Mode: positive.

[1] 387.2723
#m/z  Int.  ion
70.067  13
72.082  9
86.098  10  C5H12N+
110.071  7  C5H8N3+
112.088  10  C5H10N3+
115.087  12  C5H11N2O+
129.103  8  C6H13N2O+
158.093  7  C6H12N3O2+
173.093  13  C7H13N2O3+
175.120  35  C6H15N4O2+
185.105  15  C7H13N4O2+
229.155  12
230.139  13  C11H20NO4+
239.151  30  C11H19N4O2+
256.177  6
257.162  13  C11H21N4O3+
271.178  32  C12H23N4O3+
274.189  100  C11H24N5O3+
275.192  13
288.205  19  C12H26N5O3+
307.167  6
387.273  54  precursor
Interpretation: C17H35N6O4+; most likely C17H34N6O4 as [M+H]+. No structure assigned. Class: Polypeptides. RT = 84 s

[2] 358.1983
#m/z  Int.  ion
70.067  39  C4H8N+
84.045  25  C4H6NO+
84.082  35  C5H10N+
86.098  35  C5H12N+
102.056  17  C4H8NO2+
110.072  100  C5H8N3+
116.072  36  C5H10NO2+
129.103  99  C6H13N2O+
132.103  15  C6H14NO2+
136.077  11  C8H10NO+
156.079  11
166.060  13
176.121  21  C12H16O+•
197.130  32  C10H17N2O2+
199.109  58  C9H15N2O3+
215.142  14
226.121  16  C10H16N3O3+
227.105  18  C10H15N2O4+
235.121  11  C13H17NO3+•
243.136  35  C11H19N2O4+
244.132  17  C10H18N3O4+
251.151  11  C11H23O6+
Interpretation: C16H28N3O6+; most likely C16H27N3O6 as [M+H]+. No structure assigned. Class: Carboxylic acids and derivatives. RT = 118 s

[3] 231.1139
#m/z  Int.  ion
70.067  6
118.066  4  C8H8N+
130.066  17  C9H8N+ indolylmethyl (quinolinium)
143.074  38  C10H9N+•
144.080  9
146.061  12  C9H8NO+
154.066  11  C11H8N+
156.082  11  C11H10N+
157.089  11  C11H11N+•
158.097  100  C11H12N+
159.100  11
168.082  26  C12H10N+
169.084  6
Interpretation: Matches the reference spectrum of Tetrahydroharman-3-carboxylic acid. Formula C13H14N2O2, ion [M+H]+, structure CC1NC(C(=O)O)Cc2c1[nH]c1ccccc21. Compound class: Harmala alkaloids. RT = 110 s

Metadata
Mass spectrometer: impact HD
Time: 48 h
Medium: diluted BHI
Setting: anaerobic
Material: culture medium
Extract: methanol-water (1:1)
Run type: medium control
Treatment: reference chemical compound mix
Study: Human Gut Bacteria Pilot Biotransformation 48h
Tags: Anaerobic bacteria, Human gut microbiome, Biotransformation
